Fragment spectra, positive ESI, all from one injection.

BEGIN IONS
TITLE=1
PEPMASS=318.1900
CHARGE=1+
97.065 43 C6H9O+
99.044 100 C5H7O2+
101.060 10 C5H9O2+
111.044 5 C6H7O2+
113.060 6 C6H9O2+
115.076 28 C6H11O2+
123.081 6 C8H11O+
141.092 4 C8H13O2+
145.050 6 C6H9O4+
157.086 56 C8H13O3+
169.087 5 C9H13O3+
203.092 5 C9H15O5+
255.126 4
318.190 28 C15H28NO6+ precursor
END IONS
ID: C15H28NO6+; most likely C15H24O6 as [M+NH4]+. No structure assigned. (p = 0.93). RT = 91 s

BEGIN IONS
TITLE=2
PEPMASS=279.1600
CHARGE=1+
109.064 8 C7H9O+
109.101 8 C8H13+
111.044 8 C6H7O2+
123.081 9 C8H11O+
137.097 13 C9H13O+
149.024 53 C8H5O3+
191.106 10 C12H15O2+ (C4H8O2 lost)
219.101 9 C13H15O3+ (C3H8O lost)
221.117 11 C13H17O3+ (C3H6O lost)
233.155 11 C15H21O2+ (CH2O2 lost)
261.150 15 C16H21O3+ (H2O lost)
261.186 8
261.220 8
279.158 100 C16H23O4+ precursor
END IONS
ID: C16H23O4+; most likely C16H22O4 as [M+H]+. No structure assigned. (p = 0.89). RT = 95 s.
Structure candidates for C16H22O4 [M+H]+, most likely first: Dibutyl phthalate, CCCCOC(=O)c1ccccc1C(=O)OCCCC (16%); Octyl hydrogen phthalate, CCCCCCCCOC(=O)c1ccccc1C(=O)O (3%); not listed (81%)

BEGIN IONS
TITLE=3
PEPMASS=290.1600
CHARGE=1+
101.060 8 C5H9O2+
111.044 4 C6H7O2+
127.076 23 C7H11O2+
139.112 7 C9H15O+
167.107 19 C10H15O2+
169.087 100 C9H13O3+
185.118 21 C10H17O3+
209.119 4
227.129 46 C12H19O4+ (CH5NO2 lost)
237.114 10 C13H17O4+ (2 H2O + NH3 lost)
255.124 6 C13H19O5+ (H2O + NH3 lost)
267.990 8
273.134 20 C13H21O6+ (NH3 lost)
290.157 20
END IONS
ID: Composition C13H24NO6+; not identified further. (p = 0.99). RT = 98 s

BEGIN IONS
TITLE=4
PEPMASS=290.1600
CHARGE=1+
101.060 8 C5H9O2+
109.065 4 C7H9O+
111.044 4 C6H7O2+
127.076 23 C7H11O2+
139.112 9 C9H15O+
167.107 16 C10H15O2+
169.087 100 C9H13O3+
185.118 17 C10H17O3+
227.128 36 C12H19O4+ (CH5NO2 lost)
237.112 8 C13H17O4+ (2 H2O + NH3 lost)
255.123 7 C13H19O5+ (H2O + NH3 lost)
267.989 8
273.135 18 C13H21O6+ (NH3 lost)
290.156 15
END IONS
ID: Composition C13H24NO6+; not identified further. (p = 0.99). RT = 111 s

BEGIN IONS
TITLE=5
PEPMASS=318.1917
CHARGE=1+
97.065 37 C6H9O+
99.044 100 C5H7O2+
101.060 11 C5H9O2+
113.060 4 C6H9O2+
115.076 27 C6H11O2+
123.081 7 C8H11O+
125.060 7 C7H9O2+
137.096 4
143.071 4
145.050 4
157.086 37 C8H13O3+
169.087 5 C9H13O3+
203.094 4
318.189 10 C15H28NO6+ precursor
END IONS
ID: C15H28NO6+; most likely C15H24O6 as [M+NH4]+. No structure assigned. (p = 0.93). RT = 115 s

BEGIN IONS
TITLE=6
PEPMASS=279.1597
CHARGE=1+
109.065 10 C7H9O+
111.044 10 C6H7O2+
121.101 8 C9H13+
123.081 11 C8H11O+
137.097 11 C9H13O+
149.024 62 C8H5O3+
219.104 8 C13H15O3+ (C3H8O lost)
221.116 9 C13H17O3+ (C3H6O lost)
233.116 10 C14H17O3+ (C2H6O lost)
233.153 9 C15H21O2+ (CH2O2 lost)
243.139 14 C16H19O2+ (2 H2O lost)
261.148 15 C16H21O3+ (H2O lost)
261.185 14
279.158 100 C16H23O4+ precursor
END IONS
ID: C16H23O4+; most likely C16H22O4 as [M+H]+. No structure assigned. (p = 1.00). RT = 120 s.
Structure candidates for C16H22O4 [M+H]+, most likely first: Dibutyl phthalate, CCCCOC(=O)c1ccccc1C(=O)OCCCC (30%); Diisobutyl phthalate, CC(C)COC(=O)c1ccccc1C(=O)OCC(C)C (4%); Octyl hydrogen phthalate, CCCCCCCCOC(=O)c1ccccc1C(=O)O (3%); not listed (63%)

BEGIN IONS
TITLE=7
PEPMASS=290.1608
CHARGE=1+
101.060 7 C5H9O2+
109.065 7 C7H9O+
111.044 6 C6H7O2+
127.076 23 C7H11O2+
139.112 9 C9H15O+
157.123 5 C9H17O2+
167.107 17 C10H15O2+
169.087 100 C9H13O3+
185.118 16 C10H17O3+
227.129 32 C12H19O4+ (CH5NO2 lost)
237.113 7 C13H17O4+ (2 H2O + NH3 lost)
255.123 5 C13H19O5+ (H2O + NH3 lost)
267.990 11
273.135 13 C13H21O6+ (NH3 lost)
END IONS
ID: C13H24NO6+; most likely C13H20O6 as [M+NH4]+. No structure assigned. (p = 0.91). RT = 124 s.
Structure candidates for C13H20O6 [M+NH4]+, most likely first: 6,8-dioxotridecanedioic acid, O=C(O)CCCCC(=O)CC(=O)CCCCC(=O)O (5%); CCC1CC(=O)OC(C)CC(=O)OC(C)CC(=O)O1 (3%); CC(C)(CC(=O)CC(=O)CC(C)(C)C(=O)O)C(=O)O (in silico) (3%); not listed (89%)

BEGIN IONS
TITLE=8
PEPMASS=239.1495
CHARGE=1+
133.086 100 C6H13O3+
151.097 8 C6H15O4+ (C4H8O2 lost)
177.113 11 C8H17O4+ (C2H6O2 lost)
195.123 8 C8H19O5+ (C2H4O lost)
239.150 22 C10H23O6+ precursor
END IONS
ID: pentaethylene glycol, OCCOCCOCCOCCOCCO; C10H22O6, [M+H]+. No standard was run. Class: Organooxygen compounds. (p = 0.93). RT = 142 s.
Structure candidates for C10H22O6 [M+H]+, most likely first: pentaethylene glycol, OCCOCCOCCOCCOCCO (93%); not listed (7%)

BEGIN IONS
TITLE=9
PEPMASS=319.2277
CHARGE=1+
173.133 4 C13H17+
187.149 5 C14H19+
197.133 4
213.164 4 C16H21+
215.144 28 C15H19O+
231.175 7 C16H23O+ (C4H8O2 lost)
233.154 65 C15H21O2+ (C5H10O lost)
245.154 6 C16H21O2+ (C4H10O lost)
259.170 8 C17H23O2+ (C3H8O lost)
259.207 15 C18H27O+ (C2H4O2 lost)
273.222 7 C19H29O+ (CH2O2 lost)
283.207 10 C20H27O+ (2 H2O lost)
301.217 54 C20H29O2+ (H2O lost)
319.228 100 C20H31O3+ precursor
END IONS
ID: Composition C20H31O3+; not identified further. (p = 1.00). RT = 187 s

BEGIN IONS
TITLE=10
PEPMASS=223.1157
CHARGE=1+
151.058 11 C9H11S+ (C4H8O lost)
163.058 60 C10H11S+ (C3H8O lost)
171.117 2
172.125 24
176.066 4
177.074 34 C11H13S+ (C2H6O lost)
205.105 29 C13H17S+ (H2O lost)
223.116 100 C13H19OS+ precursor
END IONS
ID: C13H19OS+; most likely C13H18OS as [M+H]+. No structure assigned. Class: Thiophenols. (p = 0.92). RT = 232 s

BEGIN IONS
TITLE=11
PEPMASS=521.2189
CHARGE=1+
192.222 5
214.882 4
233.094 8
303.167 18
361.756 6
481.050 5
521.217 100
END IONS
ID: No annotation. RT = 283 s

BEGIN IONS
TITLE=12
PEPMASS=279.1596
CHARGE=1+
95.086 6 C7H11+
109.101 7 C8H13+
121.102 5 C9H13+
123.080 5 C8H11O+
123.117 6 C9H15+
137.096 9 C9H13O+
149.024 100 C8H5O3+
149.135 3
151.112 5 C10H15O+
221.116 4
261.148 4 C16H21O3+ (H2O lost)
261.186 4
261.223 7
279.156 25 C16H23O4+ precursor
END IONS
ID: C16H23O4+; most likely C16H22O4 as [M+H]+. No structure assigned. Class: Benzene and substituted derivatives. (p = 0.96). RT = 287 s.
Structure candidates for C16H22O4 [M+H]+, most likely first: Dibutyl phthalate, CCCCOC(=O)c1ccccc1C(=O)OCCCC (30%); Diisobutyl phthalate, CC(C)COC(=O)c1ccccc1C(=O)OCC(C)C (7%); MEHP, CCCCC(CC)COC(=O)c1ccccc1C(=O)O (6%); Octyl hydrogen phthalate, CCCCCCCCOC(=O)c1ccccc1C(=O)O (5%); not listed (52%)

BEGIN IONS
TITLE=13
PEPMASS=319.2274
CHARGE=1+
107.086 3
121.102 5 C9H13+
147.118 3
187.149 3
221.155 10 C14H21O2+ (C6H10O lost)
231.176 3
233.154 100 C15H21O2+ (C5H10O lost)
255.212 3
261.186 78 C17H25O2+ (C3H6O lost)
263.048 16
273.223 10 C19H29O+ (CH2O2 lost)
283.207 7 C20H27O+ (2 H2O lost)
301.217 36 C20H29O2+ (H2O lost)
319.228 69 C20H31O3+ precursor
END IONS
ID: Composition C20H31O3+; not identified further. (p = 1.00). RT = 291 s

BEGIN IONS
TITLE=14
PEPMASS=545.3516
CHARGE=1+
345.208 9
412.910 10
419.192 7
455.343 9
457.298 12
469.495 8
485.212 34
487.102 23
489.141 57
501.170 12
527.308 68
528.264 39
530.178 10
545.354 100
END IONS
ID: No annotation. RT = 303 s

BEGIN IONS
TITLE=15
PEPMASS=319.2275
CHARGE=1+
107.086 2
193.123 2
261.186 100 C17H25O2+ (C3H6O lost)
263.048 37
273.223 3
283.207 2
301.217 14 C20H29O2+ (H2O lost)
319.228 23 C20H31O3+ precursor
END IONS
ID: Composition C20H31O3+; not identified further. (p = 1.00). RT = 308 s

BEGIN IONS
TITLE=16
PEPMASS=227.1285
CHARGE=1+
91.054 2
93.070 10 C7H9+
95.049 2
100.112 5
121.065 100 C8H9O+
133.086 3
147.081 2
165.092 19 C10H13O2+ (C2H6O2 lost)
END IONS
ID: C12H19O4+; most likely C12H18O4 as [M+H]+. No structure assigned. (p = 0.99). RT = 381 s.
Structure candidates for C12H18O4 [M+H]+, most likely first: 2-[2-(2-phenoxyethoxy)ethoxy]ethanol, OCCOCCOCCOc1ccccc1 (24%); not listed (76%)

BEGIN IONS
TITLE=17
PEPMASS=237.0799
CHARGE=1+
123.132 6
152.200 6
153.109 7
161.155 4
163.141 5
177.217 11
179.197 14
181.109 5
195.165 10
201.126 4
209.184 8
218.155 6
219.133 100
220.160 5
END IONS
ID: Unassigned. RT = 401 s

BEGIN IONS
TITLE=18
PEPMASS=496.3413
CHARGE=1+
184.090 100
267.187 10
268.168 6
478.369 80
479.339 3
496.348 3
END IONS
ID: Composition C24H51NO7P+; not identified further. (p = 0.96). RT = 431 s

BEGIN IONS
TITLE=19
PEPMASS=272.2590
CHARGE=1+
95.086 19 C7H11+
97.101 4 C7H13+
109.102 14 C8H13+
111.117 4
123.117 8 C9H15+
137.133 4 C10H17+
161.133 3
175.149 7
187.149 4
211.207 10 C14H27O+ (C2H7NO lost)
215.180 4
244.265 6 C15H34NO+ (CO lost)
254.249 33 C16H32NO+ (H2O lost)
255.233 100 C16H31O2+ (NH3 lost)
END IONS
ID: C16H34NO2+; most likely C16H33NO2 as [M+H]+. No structure assigned. Class: Organonitrogen compounds. (p = 0.97). RT = 435 s.
Structure candidates for C16H33NO2 [M+H]+, most likely first: Myristoyl Ethanolamide, CCCCCCCCCCCCCC(=O)NCCO (17%); not listed (83%)

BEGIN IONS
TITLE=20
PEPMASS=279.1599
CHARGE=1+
123.117 3
149.024 100 C8H5O3+
233.156 2
279.156 9
END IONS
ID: C16H23O4+; most likely C16H22O4 as [M+H]+. No structure assigned. Class: Benzene and substituted derivatives. (p = 0.99). RT = 437 s.
Structure candidates for C16H22O4 [M+H]+, most likely first: Dibutyl phthalate, CCCCOC(=O)c1ccccc1C(=O)OCCCC (30%); MEHP, CCCCC(CC)COC(=O)c1ccccc1C(=O)O (12%); Octyl hydrogen phthalate, CCCCCCCCOC(=O)c1ccccc1C(=O)O (7%); Diisobutyl phthalate, CC(C)COC(=O)c1ccccc1C(=O)OCC(C)C (7%); not listed (44%)

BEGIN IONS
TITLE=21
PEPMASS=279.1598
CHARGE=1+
95.086 2 C7H11+
109.102 3 C8H13+
123.081 2 C8H11O+
123.116 2 C9H15+
137.097 3 C9H13O+
149.024 100 C8H5O3+
261.223 3
279.157 13 C16H23O4+ precursor
END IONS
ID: Tentative: Dibutyl phthalate (C16H22O4, [M+H]+), O(CCCC)C(=O)c1ccccc1C(=O)OCCCC, or a close isomer. Belongs to Benzenoids > Benzene and substituted derivatives. RT = 480 s

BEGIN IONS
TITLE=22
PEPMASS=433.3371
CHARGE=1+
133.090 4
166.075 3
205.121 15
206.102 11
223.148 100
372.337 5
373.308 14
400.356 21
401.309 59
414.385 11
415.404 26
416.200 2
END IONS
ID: No annotation. RT = 500 s

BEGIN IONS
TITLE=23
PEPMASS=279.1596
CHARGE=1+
109.101 3 C8H13+
121.101 2 C9H13+
123.118 2 C9H15+
137.096 2 C9H13O+
149.024 100 C8H5O3+
191.106 2
233.153 2
261.223 2
279.156 7 C16H23O4+ precursor
END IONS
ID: C16H22O4, [M+H]+: Dibutyl phthalate or an isomer (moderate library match). CCCCOC(=O)c1ccccc1C(=O)OCCCC. (Benzenoids > Benzene and substituted derivatives). RT = 510 s

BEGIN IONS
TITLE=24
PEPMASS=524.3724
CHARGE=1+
104.107 41 C5H14NO+
184.074 100 C5H15NO4P+
258.111 2
341.307 3
506.362 11 C26H53NO6P+ (H2O lost)
524.373 24 C26H55NO7P+ precursor
END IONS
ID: Fragments are those of a lysophosphatidylcholine. Mass fits LPC 18:0, C26H54NO7P, as [M+H]+. RT = 543 s

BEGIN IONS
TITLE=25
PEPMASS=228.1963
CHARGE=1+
95.086 55 C7H11+
97.101 20 C7H13+
109.101 53 C8H13+
119.086 13 C9H11+
123.117 9 C9H15+
133.102 19 C10H13+ (C3H13NO2 lost)
137.097 11
147.117 11 C11H15+ (C2H11NO2 lost)
151.149 15 C11H19+ (C2H7NO2 lost)
175.149 100 C13H19+ (2 H2O + NH3 lost)
193.159 63 C13H21O+ (H2O + NH3 lost)
210.186 55 C13H24NO+ (H2O lost)
211.170 28 C13H23O2+ (NH3 lost)
228.197 52 C13H26NO2+ precursor
END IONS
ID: Composition C13H26NO2+; not identified further. Class: Fatty Acyls. (p = 1.00). RT = 581 s

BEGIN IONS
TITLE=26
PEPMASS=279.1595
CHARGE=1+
95.086 3
149.024 100 C8H5O3+
279.158 13 C16H23O4+ precursor
END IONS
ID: C16H23O4+; most likely C16H22O4 as [M+H]+. No structure assigned. Class: Benzene and substituted derivatives. (p = 0.97). RT = 600 s.
Structure candidates for C16H22O4 [M+H]+, most likely first: Dibutyl phthalate, CCCCOC(=O)c1ccccc1C(=O)OCCCC (30%); Octyl hydrogen phthalate, CCCCCCCCOC(=O)c1ccccc1C(=O)O (4%); Diisobutyl phthalate, CC(C)COC(=O)c1ccccc1C(=O)OCC(C)C (4%); not listed (62%)

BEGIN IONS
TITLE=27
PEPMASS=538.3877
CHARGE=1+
104.107 44 C5H14NO+
184.074 100 C5H15NO4P+
258.111 3
355.322 4
520.378 9 C27H55NO6P+ (H2O lost)
538.388 17 C27H57NO7P+ precursor
END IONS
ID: LPC 19:0, C27H56NO7P, [M+H]+; lysophosphatidylcholine by its class-specific fragments. RT = 605 s

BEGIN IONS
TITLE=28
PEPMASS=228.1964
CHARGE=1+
95.086 54 C7H11+
97.101 21 C7H13+
109.101 51 C8H13+
119.086 13 C9H11+
123.117 8 C9H15+
133.102 18 C10H13+ (C3H13NO2 lost)
137.097 11
147.117 12 C11H15+ (C2H11NO2 lost)
151.149 16 C11H19+ (C2H7NO2 lost)
175.149 100 C13H19+ (2 H2O + NH3 lost)
193.159 60 C13H21O+ (H2O + NH3 lost)
210.186 59 C13H24NO+ (H2O lost)
211.170 29 C13H23O2+ (NH3 lost)
228.197 55 C13H26NO2+ precursor
END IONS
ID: Composition C13H26NO2+; not identified further. Class: Fatty Acyls. (p = 1.00). RT = 612 s

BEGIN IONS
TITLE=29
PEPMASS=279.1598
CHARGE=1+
149.024 100 C8H5O3+
261.145 2
279.157 13 C16H23O4+ precursor
END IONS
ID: C16H23O4+; most likely C16H22O4 as [M+H]+. No structure assigned. Class: Benzene and substituted derivatives. (p = 1.00). RT = 612 s.
Structure candidates for C16H22O4 [M+H]+, most likely first: Dibutyl phthalate, CCCCOC(=O)c1ccccc1C(=O)OCCCC (30%); MEHP, CCCCC(CC)COC(=O)c1ccccc1C(=O)O (12%); Octyl hydrogen phthalate, CCCCCCCCOC(=O)c1ccccc1C(=O)O (7%); Diisobutyl phthalate, CC(C)COC(=O)c1ccccc1C(=O)OCC(C)C (7%); not listed (44%)

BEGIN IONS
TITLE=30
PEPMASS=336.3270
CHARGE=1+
95.085 18 C7H11+
97.101 11 C7H13+
109.101 18 C8H13+
111.117 8 C8H15+
114.092 9 C6H12NO+
121.101 9 C9H13+
123.117 12 C9H15+
128.107 10 C7H14NO+
135.117 10 C10H15+
137.133 9 C10H17+
147.117 8 C11H15+
301.290 55 C22H37+ (H2O + NH3 lost)
319.300 100 C22H39O+ (NH3 lost)
336.327 89 C22H42NO+ precursor
END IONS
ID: Composition C22H42NO+; not identified further. (p = 0.99). RT = 616 s

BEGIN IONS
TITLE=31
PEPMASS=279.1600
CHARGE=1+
122.073 2
123.081 3
149.024 100 C8H5O3+
279.158 14 C16H23O4+ precursor
END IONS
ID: C16H23O4+; most likely C16H22O4 as [M+H]+. No structure assigned. Class: Benzene and substituted derivatives. (p = 0.97). RT = 630 s.
Structure candidates for C16H22O4 [M+H]+, most likely first: Dibutyl phthalate, CCCCOC(=O)c1ccccc1C(=O)OCCCC (30%); Diisobutyl phthalate, CC(C)COC(=O)c1ccccc1C(=O)OCC(C)C (6%); Octyl hydrogen phthalate, CCCCCCCCOC(=O)c1ccccc1C(=O)O (4%); not listed (60%)

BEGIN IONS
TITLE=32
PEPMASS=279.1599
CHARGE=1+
149.024 100 C8H5O3+
233.154 2
261.146 2
279.158 13 C16H23O4+ precursor
END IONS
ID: C16H23O4+; most likely C16H22O4 as [M+H]+. No structure assigned. Class: Benzene and substituted derivatives. (p = 0.97). RT = 639 s.
Structure candidates for C16H22O4 [M+H]+, most likely first: Dibutyl phthalate, CCCCOC(=O)c1ccccc1C(=O)OCCCC (30%); Diisobutyl phthalate, CC(C)COC(=O)c1ccccc1C(=O)OCC(C)C (5%); Octyl hydrogen phthalate, CCCCCCCCOC(=O)c1ccccc1C(=O)O (4%); not listed (61%)

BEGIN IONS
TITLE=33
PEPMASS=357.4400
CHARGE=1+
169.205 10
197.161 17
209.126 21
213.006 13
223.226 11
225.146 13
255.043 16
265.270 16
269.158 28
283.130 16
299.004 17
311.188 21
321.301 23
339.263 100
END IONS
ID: No confident match or formula. RT = 648 s

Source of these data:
Species: Homo sapiens
Instrument: LTQ Velos ETD
Study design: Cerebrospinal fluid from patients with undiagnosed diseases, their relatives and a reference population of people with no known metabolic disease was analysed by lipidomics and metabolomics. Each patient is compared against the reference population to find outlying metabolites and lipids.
Method: LC-MS/MS lipidomics, positive mode
Material: cerebrospinal fluid
Clinical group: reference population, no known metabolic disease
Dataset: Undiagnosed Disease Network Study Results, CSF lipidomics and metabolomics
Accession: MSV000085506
